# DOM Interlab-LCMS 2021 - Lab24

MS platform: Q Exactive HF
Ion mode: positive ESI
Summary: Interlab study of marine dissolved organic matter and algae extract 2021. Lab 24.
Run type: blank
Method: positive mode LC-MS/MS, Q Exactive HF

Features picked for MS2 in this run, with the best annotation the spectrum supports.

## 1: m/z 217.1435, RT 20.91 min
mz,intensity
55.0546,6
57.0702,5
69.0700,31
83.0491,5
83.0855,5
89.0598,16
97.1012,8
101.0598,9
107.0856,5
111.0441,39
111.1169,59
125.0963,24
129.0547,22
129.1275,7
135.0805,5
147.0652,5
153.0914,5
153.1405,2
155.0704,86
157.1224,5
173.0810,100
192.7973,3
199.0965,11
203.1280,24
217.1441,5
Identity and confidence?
Ion C11H21O4+, likely [M+H]+ of C11H20O4; structure open.
Peaks: 55.0546 C4H7+; 57.0702 C4H9+; 69.0700 C5H9+; 83.0491 C5H7O+; 83.0855 C6H11+; 89.0598 C4H9O2+; 97.1012 C7H13+; 101.0598 C5H9O2+; 107.0856 C8H11+; 111.0441 C6H7O2+; 111.1169 C8H15+; 125.0963 C8H13O+; 129.0547 C6H9O3+; 129.1275 C8H17O+; 135.0805 C9H11O+; 147.0652 C6H11O4+; 153.0914 C9H13O2+; 155.0704 C8H11O3+; 157.1224 C9H17O2+; 173.0810 C8H13O4+; 203.1280 C10H19O4+; 217.1441 C11H21O4+ (precursor)

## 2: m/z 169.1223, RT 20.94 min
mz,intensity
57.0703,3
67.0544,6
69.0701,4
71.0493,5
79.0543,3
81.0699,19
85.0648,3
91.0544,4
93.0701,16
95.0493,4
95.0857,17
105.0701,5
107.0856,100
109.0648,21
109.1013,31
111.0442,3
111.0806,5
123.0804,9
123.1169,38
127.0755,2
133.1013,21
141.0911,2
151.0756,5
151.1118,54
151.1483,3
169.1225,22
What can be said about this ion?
Ion C10H17O2+, likely [M+H]+ of C10H16O2; structure open.
Peaks: 67.0544 C5H7+; 71.0493 C4H7O+; 81.0699 C6H9+; 93.0701 C7H9+; 95.0857 C7H11+; 105.0701 C8H9+; 107.0856 C8H11+; 109.0648 C7H9O+; 109.1013 C8H13+; 111.0806 C7H11O+; 123.0804 C8H11O+; 123.1169 C9H15+; 133.1013 C10H13+; 151.1118 C10H15O+; 169.1225 C10H17O2+ (precursor)

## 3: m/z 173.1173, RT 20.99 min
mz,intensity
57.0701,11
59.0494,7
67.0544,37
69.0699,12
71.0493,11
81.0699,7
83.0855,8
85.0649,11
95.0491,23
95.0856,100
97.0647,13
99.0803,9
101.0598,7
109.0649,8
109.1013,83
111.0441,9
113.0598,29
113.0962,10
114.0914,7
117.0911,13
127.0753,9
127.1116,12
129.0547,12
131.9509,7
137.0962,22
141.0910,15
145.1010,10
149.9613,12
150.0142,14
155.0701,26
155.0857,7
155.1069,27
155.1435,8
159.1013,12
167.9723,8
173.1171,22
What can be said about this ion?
Ion C9H17O3+, likely [M+H]+ of C9H16O3; structure open.
Peaks: 57.0701 C4H9+; 59.0494 C3H7O+; 67.0544 C5H7+; 69.0699 C5H9+; 71.0493 C4H7O+; 81.0699 C6H9+; 83.0855 C6H11+; 85.0649 C5H9O+; 95.0491 C6H7O+; 95.0856 C7H11+; 97.0647 C6H9O+; 99.0803 C6H11O+; 101.0598 C5H9O2+; 109.0649 C7H9O+; 109.1013 C8H13+; 111.0441 C6H7O2+; 113.0598 C6H9O2+; 113.0962 C7H13O+; 117.0911 C6H13O2+; 127.0753 C7H11O2+; 127.1116 C8H15O+; 129.0547 C6H9O3+; 137.0962 C9H13O+; 141.0910 C8H13O2+; 155.1069 C9H15O2+; 159.1013 C8H15O3+; 173.1171 C9H17O3+ (precursor)

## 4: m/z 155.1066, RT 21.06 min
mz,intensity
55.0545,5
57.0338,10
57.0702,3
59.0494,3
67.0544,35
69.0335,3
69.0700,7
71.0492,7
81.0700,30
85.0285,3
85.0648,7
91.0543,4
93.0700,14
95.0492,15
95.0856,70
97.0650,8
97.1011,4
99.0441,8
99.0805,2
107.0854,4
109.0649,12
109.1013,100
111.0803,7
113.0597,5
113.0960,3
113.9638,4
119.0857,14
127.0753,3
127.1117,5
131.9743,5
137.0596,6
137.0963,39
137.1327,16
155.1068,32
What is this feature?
Ion C9H15O2+, likely [M+H]+ of C9H14O2; structure open.
Peaks: 55.0545 C4H7+; 57.0338 C3H5O+; 67.0544 C5H7+; 69.0700 C5H9+; 71.0492 C4H7O+; 81.0700 C6H9+; 85.0648 C5H9O+; 93.0700 C7H9+; 95.0492 C6H7O+; 95.0856 C7H11+; 97.0650 C6H9O+; 99.0441 C5H7O2+; 107.0854 C8H11+; 109.0649 C7H9O+; 109.1013 C8H13+; 111.0803 C7H11O+; 113.0597 C6H9O2+; 119.0857 C9H11+; 127.1117 C8H15O+; 137.0963 C9H13O+; 155.1068 C9H15O2+ (precursor)
Possible structures for C9H14O2 [M+H]+ (probability): 5-pent-1-enyloxolan-2-one, CCCC=CC1CCC(=O)O1: 0.18; none of these: 0.82

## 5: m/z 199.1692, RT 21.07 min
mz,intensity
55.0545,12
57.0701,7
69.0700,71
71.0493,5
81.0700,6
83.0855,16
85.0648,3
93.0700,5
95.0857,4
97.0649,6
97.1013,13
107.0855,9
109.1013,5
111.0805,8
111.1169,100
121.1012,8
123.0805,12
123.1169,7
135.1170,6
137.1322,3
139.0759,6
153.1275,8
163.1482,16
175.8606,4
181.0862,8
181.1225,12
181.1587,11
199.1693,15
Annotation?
Ion C12H23O2+, likely [M+H]+ of C12H22O2; structure open.
Peaks: 55.0545 C4H7+; 57.0701 C4H9+; 69.0700 C5H9+; 71.0493 C4H7O+; 81.0700 C6H9+; 83.0855 C6H11+; 93.0700 C7H9+; 95.0857 C7H11+; 97.0649 C6H9O+; 97.1013 C7H13+; 107.0855 C8H11+; 109.1013 C8H13+; 111.0805 C7H11O+; 111.1169 C8H15+; 121.1012 C9H13+; 123.1169 C9H15+; 135.1170 C10H15+; 153.1275 C10H17O+; 163.1482 C12H19+; 181.1587 C12H21O+; 199.1693 C12H23O2+ (precursor)

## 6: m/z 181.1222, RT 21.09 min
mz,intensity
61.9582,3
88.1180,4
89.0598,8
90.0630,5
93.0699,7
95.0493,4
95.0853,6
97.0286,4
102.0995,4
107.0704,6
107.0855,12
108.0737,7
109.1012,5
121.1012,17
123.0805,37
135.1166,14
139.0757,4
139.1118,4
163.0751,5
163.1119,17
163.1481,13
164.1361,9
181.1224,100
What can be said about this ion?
The ion is C11H17O2+.
Peaks: 93.0699 C7H9+; 95.0493 C6H7O+; 95.0853 C7H11+; 97.0286 C5H5O2+; 107.0855 C8H11+; 109.1012 C8H13+; 121.1012 C9H13+; 123.0805 C8H11O+; 135.1166 C10H15+; 139.0757 C8H11O2+; 139.1118 C9H15O+; 163.1119 C11H15O+; 181.1224 C11H17O2+ (precursor)

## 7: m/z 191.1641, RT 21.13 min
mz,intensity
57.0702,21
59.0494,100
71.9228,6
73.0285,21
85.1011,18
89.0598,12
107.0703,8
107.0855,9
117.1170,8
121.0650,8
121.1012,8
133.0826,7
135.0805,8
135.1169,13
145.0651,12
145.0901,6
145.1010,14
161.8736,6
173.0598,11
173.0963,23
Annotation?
Ion C10H23O3+, likely [M+H]+ of C10H22O3; structure open.
Peaks: 57.0702 C4H9+; 59.0494 C3H7O+; 73.0285 C3H5O2+; 85.1011 C6H13+; 89.0598 C4H9O2+; 107.0703 C4H11O3+; 107.0855 C8H11+; 121.1012 C9H13+

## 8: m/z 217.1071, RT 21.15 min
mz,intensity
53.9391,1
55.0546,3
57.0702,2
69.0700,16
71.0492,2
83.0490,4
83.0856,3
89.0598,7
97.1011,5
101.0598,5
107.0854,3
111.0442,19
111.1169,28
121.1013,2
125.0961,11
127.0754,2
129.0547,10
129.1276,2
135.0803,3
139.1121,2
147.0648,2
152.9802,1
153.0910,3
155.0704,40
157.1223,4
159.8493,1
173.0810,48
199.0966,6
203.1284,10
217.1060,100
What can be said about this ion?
Ion formula probably C10H17O5+.
Peaks: 55.0546 C4H7+; 57.0702 C4H9+; 69.0700 C5H9+; 71.0492 C4H7O+; 83.0490 C5H7O+; 83.0856 C6H11+; 89.0598 C4H9O2+; 97.1011 C7H13+; 101.0598 C5H9O2+; 107.0854 C8H11+; 111.0442 C6H7O2+; 111.1169 C8H15+; 121.1013 C9H13+; 125.0961 C8H13O+; 129.0547 C6H9O3+; 129.1276 C8H17O+; 135.0803 C9H11O+; 153.0910 C9H13O2+; 155.0704 C8H11O3+; 173.0810 C8H13O4+; 199.0966 C10H15O4+; 217.1060 C10H17O5+ (precursor)

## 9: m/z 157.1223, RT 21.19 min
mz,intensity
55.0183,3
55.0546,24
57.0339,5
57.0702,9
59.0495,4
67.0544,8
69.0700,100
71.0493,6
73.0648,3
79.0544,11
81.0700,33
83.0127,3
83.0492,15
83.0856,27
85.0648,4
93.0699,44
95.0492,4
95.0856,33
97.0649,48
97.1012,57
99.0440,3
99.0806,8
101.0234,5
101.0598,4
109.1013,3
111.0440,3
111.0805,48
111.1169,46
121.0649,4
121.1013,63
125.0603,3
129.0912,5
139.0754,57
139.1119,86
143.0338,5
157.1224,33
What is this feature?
Ion C9H17O2+, likely [M+H]+ of C9H16O2; structure open. Class: Lactones.
Peaks: 55.0546 C4H7+; 57.0339 C3H5O+; 57.0702 C4H9+; 67.0544 C5H7+; 69.0700 C5H9+; 71.0493 C4H7O+; 79.0544 C6H7+; 81.0700 C6H9+; 83.0492 C5H7O+; 83.0856 C6H11+; 93.0699 C7H9+; 95.0492 C6H7O+; 95.0856 C7H11+; 97.0649 C6H9O+; 97.1012 C7H13+; 99.0806 C6H11O+; 101.0598 C5H9O2+; 111.0805 C7H11O+; 111.1169 C8H15+; 121.1013 C9H13+; 129.0912 C7H13O2+; 139.1119 C9H15O+; 157.1224 C9H17O2+ (precursor)
Possible structures for C9H16O2 [M+H]+ (probability): Hept-trans-2-en-1-yl acetate, CCCCC=CCOC(C)=O: 0.03; hex-2-en-1-yl propanoate, CCCC=CCOC(=O)CC: 0.03; Delta-nonalactone, CCCCC1CCCC(=O)O1: 0.03; Allyl hexanoate, C=CCOC(=O)CCCCC: 0.03; none of these: 0.88

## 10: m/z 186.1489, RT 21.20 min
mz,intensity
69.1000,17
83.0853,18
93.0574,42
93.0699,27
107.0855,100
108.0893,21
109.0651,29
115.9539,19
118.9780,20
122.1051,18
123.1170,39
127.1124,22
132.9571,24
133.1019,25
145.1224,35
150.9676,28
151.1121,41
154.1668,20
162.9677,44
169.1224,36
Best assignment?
The ion is C10H20NO2+.
Peaks: 83.0853 C6H11+; 93.0699 C7H9+; 107.0855 C8H11+; 109.0651 C7H9O+; 123.1170 C9H15+; 127.1124 C8H15O+; 133.1019 C10H13+; 145.1224 C8H17O2+; 151.1121 C10H15O+; 169.1224 C10H17O2+

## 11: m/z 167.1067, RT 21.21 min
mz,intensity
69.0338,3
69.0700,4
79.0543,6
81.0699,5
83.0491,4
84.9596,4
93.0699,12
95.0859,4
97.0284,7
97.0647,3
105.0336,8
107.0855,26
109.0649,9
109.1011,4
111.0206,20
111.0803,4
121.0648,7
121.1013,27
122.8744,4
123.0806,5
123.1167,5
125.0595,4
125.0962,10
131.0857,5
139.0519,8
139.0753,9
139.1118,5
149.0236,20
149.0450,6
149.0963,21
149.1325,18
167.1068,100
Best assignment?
The ion is C10H15O2+.
Peaks: 69.0338 C4H5O+; 69.0700 C5H9+; 79.0543 C6H7+; 81.0699 C6H9+; 83.0491 C5H7O+; 93.0699 C7H9+; 95.0859 C7H11+; 97.0284 C5H5O2+; 97.0647 C6H9O+; 105.0336 C7H5O+; 107.0855 C8H11+; 109.0649 C7H9O+; 109.1011 C8H13+; 111.0803 C7H11O+; 121.0648 C8H9O+; 121.1013 C9H13+; 123.0806 C8H11O+; 123.1167 C9H15+; 125.0595 C7H9O2+; 125.0962 C8H13O+; 131.0857 C10H11+; 139.0753 C8H11O2+; 139.1118 C9H15O+; 149.0963 C10H13O+; 167.1068 C10H15O2+ (precursor)

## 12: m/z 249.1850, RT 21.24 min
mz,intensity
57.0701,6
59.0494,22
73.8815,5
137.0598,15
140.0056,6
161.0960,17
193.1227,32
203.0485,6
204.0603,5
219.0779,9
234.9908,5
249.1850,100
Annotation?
The ion is C16H25O2+.
Peaks: 57.0701 C4H9+; 59.0494 C3H7O+; 137.0598 C8H9O2+; 161.0960 C11H13O+; 193.1227 C12H17O2+; 249.1850 C16H25O2+ (precursor)
Possible structures for C16H24O2 [M+H]+ (probability): 3',5'-Bis(tert-butyl)-4'-hydroxyacetophenone, CC(=O)c1cc(C(C)(C)C)c(O)c(C(C)(C)C)c1: 0.27; 4,6-ditert-butyl-2,3-dihydro-1-benzofuran-5-ol, CC(C)(C)c1cc2c(c(C(C)(C)C)c1O)CCO2: 0.05; none of these: 0.68

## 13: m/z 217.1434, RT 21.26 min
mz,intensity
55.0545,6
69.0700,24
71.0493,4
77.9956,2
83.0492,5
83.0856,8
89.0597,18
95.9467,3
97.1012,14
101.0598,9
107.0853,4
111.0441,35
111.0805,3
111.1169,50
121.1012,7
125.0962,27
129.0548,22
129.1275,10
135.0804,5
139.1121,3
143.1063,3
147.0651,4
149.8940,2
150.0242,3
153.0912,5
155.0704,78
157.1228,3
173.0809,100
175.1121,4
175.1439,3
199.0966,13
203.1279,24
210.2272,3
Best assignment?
Ion C11H21O4+, likely [M+H]+ of C11H20O4; structure open.
Peaks: 55.0545 C4H7+; 69.0700 C5H9+; 83.0492 C5H7O+; 83.0856 C6H11+; 89.0597 C4H9O2+; 97.1012 C7H13+; 101.0598 C5H9O2+; 111.0441 C6H7O2+; 111.1169 C8H15+; 121.1012 C9H13+; 125.0962 C8H13O+; 129.0548 C6H9O3+; 129.1275 C8H17O+; 135.0804 C9H11O+; 153.0912 C9H13O2+; 155.0704 C8H11O3+; 173.0809 C8H13O4+; 203.1279 C10H19O4+

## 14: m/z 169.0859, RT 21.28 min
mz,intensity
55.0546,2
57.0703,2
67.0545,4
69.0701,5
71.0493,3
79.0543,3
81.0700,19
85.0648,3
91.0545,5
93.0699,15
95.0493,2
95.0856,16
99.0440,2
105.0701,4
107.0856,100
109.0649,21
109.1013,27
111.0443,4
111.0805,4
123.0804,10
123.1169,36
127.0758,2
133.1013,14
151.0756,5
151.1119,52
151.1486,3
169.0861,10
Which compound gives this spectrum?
Ion C9H13O3+, likely [M+H]+ of C9H12O3; structure open.
Peaks: 67.0545 C5H7+; 69.0701 C5H9+; 81.0700 C6H9+; 91.0545 C7H7+; 93.0699 C7H9+; 95.0856 C7H11+; 105.0701 C8H9+; 107.0856 C8H11+; 109.0649 C7H9O+; 123.0804 C8H11O+; 151.0756 C9H11O2+; 169.0861 C9H13O3+ (precursor)

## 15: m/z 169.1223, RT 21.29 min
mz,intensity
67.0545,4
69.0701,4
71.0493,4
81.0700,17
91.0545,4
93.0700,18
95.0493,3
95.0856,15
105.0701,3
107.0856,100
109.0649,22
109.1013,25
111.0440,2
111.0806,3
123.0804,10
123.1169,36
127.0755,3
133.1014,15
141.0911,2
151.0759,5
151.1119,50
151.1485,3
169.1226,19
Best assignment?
The ion is C10H17O2+.
Peaks: 67.0545 C5H7+; 81.0700 C6H9+; 93.0700 C7H9+; 95.0856 C7H11+; 107.0856 C8H11+; 109.0649 C7H9O+; 109.1013 C8H13+; 123.0804 C8H11O+; 123.1169 C9H15+; 133.1014 C10H13+; 151.1119 C10H15O+; 169.1226 C10H17O2+ (precursor)

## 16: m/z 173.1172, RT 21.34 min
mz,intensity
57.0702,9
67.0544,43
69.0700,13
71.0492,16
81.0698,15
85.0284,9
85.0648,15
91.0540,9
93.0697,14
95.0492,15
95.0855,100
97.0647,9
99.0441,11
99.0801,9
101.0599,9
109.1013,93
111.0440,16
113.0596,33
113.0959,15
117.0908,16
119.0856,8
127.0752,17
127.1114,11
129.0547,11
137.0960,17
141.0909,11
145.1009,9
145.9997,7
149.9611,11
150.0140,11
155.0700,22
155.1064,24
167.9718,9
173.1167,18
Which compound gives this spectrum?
The ion is C9H17O3+.
Peaks: 57.0702 C4H9+; 67.0544 C5H7+; 69.0700 C5H9+; 71.0492 C4H7O+; 81.0698 C6H9+; 85.0284 C4H5O2+; 85.0648 C5H9O+; 91.0540 C7H7+; 93.0697 C7H9+; 95.0492 C6H7O+; 95.0855 C7H11+; 97.0647 C6H9O+; 99.0441 C5H7O2+; 99.0801 C6H11O+; 101.0599 C5H9O2+; 109.1013 C8H13+; 111.0440 C6H7O2+; 113.0596 C6H9O2+; 113.0959 C7H13O+; 117.0908 C6H13O2+; 119.0856 C9H11+; 127.0752 C7H11O2+; 127.1114 C8H15O+; 129.0547 C6H9O3+; 137.0960 C9H13O+; 141.0909 C8H13O2+; 155.1064 C9H15O2+; 173.1167 C9H17O3+ (precursor)

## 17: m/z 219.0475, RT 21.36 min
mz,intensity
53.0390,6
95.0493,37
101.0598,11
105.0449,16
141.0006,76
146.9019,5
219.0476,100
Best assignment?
The ion is C12H11O2S+. Class: Benzene and substituted derivatives.
Peaks: 53.0390 C4H5+; 95.0493 C6H7O+; 141.0006 C6H5O2S+; 219.0476 C12H11O2S+ (precursor)

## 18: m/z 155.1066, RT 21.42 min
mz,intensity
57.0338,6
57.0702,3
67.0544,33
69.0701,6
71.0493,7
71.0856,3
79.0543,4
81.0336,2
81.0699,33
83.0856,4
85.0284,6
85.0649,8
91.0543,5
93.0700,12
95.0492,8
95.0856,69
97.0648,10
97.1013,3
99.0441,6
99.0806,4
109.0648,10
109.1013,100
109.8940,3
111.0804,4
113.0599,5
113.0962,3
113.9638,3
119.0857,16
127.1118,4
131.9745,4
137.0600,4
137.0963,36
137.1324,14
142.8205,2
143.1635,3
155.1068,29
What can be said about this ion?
Ion C9H15O2+, likely [M+H]+ of C9H14O2; structure open.
Peaks: 57.0338 C3H5O+; 67.0544 C5H7+; 69.0701 C5H9+; 71.0493 C4H7O+; 81.0699 C6H9+; 85.0284 C4H5O2+; 85.0649 C5H9O+; 91.0543 C7H7+; 93.0700 C7H9+; 95.0492 C6H7O+; 95.0856 C7H11+; 97.0648 C6H9O+; 99.0441 C5H7O2+; 109.0648 C7H9O+; 109.1013 C8H13+; 111.0804 C7H11O+; 113.0599 C6H9O2+; 119.0857 C9H11+; 137.0963 C9H13O+; 155.1068 C9H15O2+ (precursor)
Possible structures for C9H14O2 [M+H]+ (probability): 5-pent-1-enyloxolan-2-one, CCCC=CC1CCC(=O)O1: 0.18; none of these: 0.82
